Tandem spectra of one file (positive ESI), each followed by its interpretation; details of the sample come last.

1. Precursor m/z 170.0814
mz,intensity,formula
80.0502,1,
81.0341,1,
82.0658,2,
83.0500,1,
84.0451,1,
96.0450,2,C5H6NO+ (loss of C3H6O2)
96.0814,1,
100.0761,2,
108.0449,27,C6H6NO+ (loss of C2H6O2)
110.0606,3,C6H8NO+ (loss of C2H4O2)
111.0445,2,C6H7O2+ (loss of C2H5NO)
114.0555,1,
119.0305,2,
124.0395,2,
124.0508,2,
124.0760,4,C7H10NO+ (loss of CH2O2)
124.0869,2,
124.1126,1,
125.0350,1,
126.0552,23,C6H8NO2+ (loss of C2H4O)
128.0708,4,C6H10NO2+ (loss of C2H2O)
134.0603,8,C8H8NO+ (loss of 2 H2O)
142.0433,1,
142.0726,3,
147.0246,3,
152.0329,3,
152.0707,47,C8H10NO2+ (loss of H2O)
170.0812,100,C8H12NO3+ (precursor)
ID: Composition C8H12NO3+; not identified further. Confidence 1.00. It comes off at 22 s.

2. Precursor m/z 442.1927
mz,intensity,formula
81.0342,3,
84.0453,3,
84.0815,8,C5H10N+
85.0291,10,C4H5O2+
86.0971,45,C5H12N+
97.0287,7,C5H5O2+
99.0444,3,
104.0533,3,
110.0720,3,
116.0710,4,
118.0867,100,C5H12NO2+
127.0391,6,C6H7O3+
130.0867,12,C6H12NO2+
132.1021,58,C6H14NO2+
136.0621,2,
136.0755,2,
145.0497,5,C6H9O4+
150.0584,6,
150.0914,3,
152.0562,3,
196.0969,7,C10H14NO3+
216.1234,15,C10H18NO4+
234.1336,4,
244.1179,18,C11H18NO5+
262.0724,3,
262.1287,56,C11H20NO6+
406.1726,8,C17H28NO10+ (loss of 2 H2O)
424.1802,9,C17H30NO11+ (loss of H2O)
ID: C17H32NO12+; most likely C17H31NO12 as [M+H]+. No structure assigned. Confidence 0.96. It comes off at 24 s.

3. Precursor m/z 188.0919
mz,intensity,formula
82.0657,10,C5H8N+
83.0498,2,
84.0450,9,C4H6NO+
84.0814,4,
86.0607,3,
96.0813,5,C6H10N+ (loss of C2H4O4)
100.0761,3,
111.0444,3,
114.0553,14,C5H8NO2+ (loss of C3H6O2)
124.0759,10,C7H10NO+ (loss of CH2O2 + H2O)
124.1123,2,
128.0708,100,C6H10NO2+ (loss of C2H4O2)
128.1070,2,
142.0500,15,C6H8NO3+ (loss of C2H6O)
142.0864,69,C7H12NO2+ (loss of CH2O2)
142.1226,10,
146.0811,4,
156.1021,4,
170.0811,10,C8H12NO3+ (loss of H2O)
170.1174,5,
188.0917,60,C8H14NO4+ (precursor)
ID: Composition C8H14NO4+; not identified further. Confidence 1.00. It comes off at 25 s.

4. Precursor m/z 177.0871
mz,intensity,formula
84.0815,14,C5H10N+ (loss of CH3NO4)
85.0291,39,C4H5O2+ (loss of C2H8N2O2)
88.0763,48,C4H10NO+ (loss of C2H3NO3)
95.0497,13,
98.0606,21,C5H8NO+ (loss of CH5NO3)
99.0446,36,C5H7O2+ (loss of CH6N2O2)
99.0639,17,
103.0394,14,C4H7O3+ (loss of C2H6N2O)
104.0532,12,
113.0603,12,
114.0554,69,C5H8NO2+ (loss of CH5NO2)
116.0711,21,C5H10NO2+ (loss of CH3NO2)
117.0550,50,C5H9O3+ (loss of CH4N2O)
117.0746,11,
131.0554,19,
131.0822,100,C5H11N2O2+ (loss of CH2O2)
131.0903,24,
131.1266,12,
134.0814,46,C5H12NO3+ (loss of HNCO)
141.1105,22,
145.0285,30,
149.0676,13,
159.0510,59,
159.0656,13,
159.0856,16,
160.0606,65,C6H10NO4+ (loss of NH3)
160.0793,12,
177.0911,11,
ID: Composition C6H13N2O4+; not identified further. Confidence 0.98. It comes off at 25 s.

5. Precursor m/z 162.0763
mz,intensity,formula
84.0450,3,
84.9603,3,
98.0605,16,C5H8NO+ (loss of CH2O2 + H2O)
102.0554,52,C4H8NO2+ (loss of C2H4O2)
103.0394,3,
116.0538,3,
116.0709,9,C5H10NO2+ (loss of CH2O2)
120.0658,100,C4H10NO3+ (loss of C2H2O)
126.0552,7,C6H8NO2+ (loss of 2 H2O)
134.0602,4,
144.0453,2,
144.0656,16,C6H10NO3+ (loss of H2O)
ID: Composition C6H12NO4+; not identified further. Confidence 1.00. It comes off at 26 s.

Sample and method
Species: Mus musculus
MS platform: Q Exactive
Study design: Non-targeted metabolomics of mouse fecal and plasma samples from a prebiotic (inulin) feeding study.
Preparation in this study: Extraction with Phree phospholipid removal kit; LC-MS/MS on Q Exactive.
Treatment: inulin prebiotic
Extract: Phree phospholipid removal kit
Material: feces
Title: Plasma and Fecal Samples
MassIVE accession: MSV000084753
